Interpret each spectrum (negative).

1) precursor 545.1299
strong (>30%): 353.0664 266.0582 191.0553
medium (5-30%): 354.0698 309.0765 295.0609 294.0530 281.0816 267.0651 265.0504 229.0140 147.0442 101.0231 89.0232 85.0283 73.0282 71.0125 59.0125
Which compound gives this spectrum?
Composition C26H25O13-; not identified further. Estimated probability 1.00. Collision energy 27.5.
Fragment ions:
- 353.0664 C19H13O7-
- 309.0765 C18H13O5-
- 295.0609 C17H11O5-
- 294.0530 C17H10O5-•
- 281.0816 C17H13O4-
- 266.0582 C16H10O4-•
- 265.0504 C16H9O4-
- 191.0553 C7H11O6-

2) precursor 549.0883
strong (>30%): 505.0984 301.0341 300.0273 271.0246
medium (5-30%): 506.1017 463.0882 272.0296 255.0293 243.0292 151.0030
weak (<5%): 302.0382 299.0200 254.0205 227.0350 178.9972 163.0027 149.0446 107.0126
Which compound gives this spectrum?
Likely formula C24H22O15 ([M-H]-, ion C24H21O15-). Estimated probability 0.99. Collision energy 27.5.
Fragment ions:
- 505.0984 C23H21O13- (loss of CO2)
- 463.0882 C21H19O12- (loss of C3H2O3)
- 300.0273 C15H8O7-•
- 243.0292 C13H7O5-
Chance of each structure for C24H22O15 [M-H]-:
- Quercetin 3-O-malonylglucoside, O=C(O)CC(=O)OCC1OC(Oc2c(-c3ccc(O)c(O)c3)oc3cc(O)cc(O)c3c2=O)C(O)C(O)C1O: 30%
- O=C(O)CC(=O)OC1C(Oc2c(-c3ccc(O)c(O)c3)oc3cc(O)cc(O)c3c2=O)OC(CO)C(O)C1O: 8%
- O=C(O)CC(=O)OC1C(O)C(CO)OC(Oc2c(-c3ccc(O)c(O)c3)oc3cc(O)cc(O)c3c2=O)C1O: 6%
- other: 56%

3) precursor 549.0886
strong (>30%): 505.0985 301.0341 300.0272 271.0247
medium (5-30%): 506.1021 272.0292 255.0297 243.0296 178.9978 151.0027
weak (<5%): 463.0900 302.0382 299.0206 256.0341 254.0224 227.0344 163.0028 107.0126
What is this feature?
Likely formula C24H22O15 ([M-H]-, ion C24H21O15-). Estimated probability 0.99. Collision energy 27.5.
Fragment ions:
- 505.0985 C23H21O13- (loss of CO2)
- 300.0272 C15H8O7-•
- 243.0296 C13H7O5-
Chance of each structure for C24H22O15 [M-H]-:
- Quercetin 3-O-malonylglucoside, O=C(O)CC(=O)OCC1OC(Oc2c(-c3ccc(O)c(O)c3)oc3cc(O)cc(O)c3c2=O)C(O)C(O)C1O: 30%
- O=C(O)CC(=O)OC1C(Oc2c(-c3ccc(O)c(O)c3)oc3cc(O)cc(O)c3c2=O)OC(CO)C(O)C1O: 8%
- O=C(O)CC(=O)OC1C(O)C(CO)OC(Oc2c(-c3ccc(O)c(O)c3)oc3cc(O)cc(O)c3c2=O)C1O: 6%
- other: 56%

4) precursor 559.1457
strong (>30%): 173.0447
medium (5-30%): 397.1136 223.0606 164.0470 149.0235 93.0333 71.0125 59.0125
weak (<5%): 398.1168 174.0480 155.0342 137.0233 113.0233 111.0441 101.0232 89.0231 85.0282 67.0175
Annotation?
[M-H]-, C27H28O13, COc1cc(C=CC(=O)OC2C(O)CC(O)(C(=O)O)CC2OC(=O)C=Cc2ccc(O)c(O)c2)cc(OC)c1O, 5-O-caffeoyl-4-O-sinapoylquinic acid [level 2]. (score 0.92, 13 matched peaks). Collision energy 27.5.
Fragment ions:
- 397.1136 C18H21O10-
- 223.0606 C11H11O5- (*OC(=O)C=Cc1cc(OC)c(O)c(OC)c1)
- 155.0342 C7H7O4-

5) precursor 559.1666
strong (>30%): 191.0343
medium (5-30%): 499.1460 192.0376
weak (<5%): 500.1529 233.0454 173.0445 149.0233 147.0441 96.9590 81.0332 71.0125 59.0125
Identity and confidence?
Composition C24H31O15-; not identified further. Estimated probability 0.91. Collision energy 27.5.
Fragment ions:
- 499.1460 C22H27O13- (loss of C2H4O2)
- 191.0343 C10H7O4-

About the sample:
Source given for the study: Hemerocallis fulva
Mass spectrometer: Q Exactive
Title: Reference metabolome of Hemerocallis fulva, several tissues, redundant spectra removed
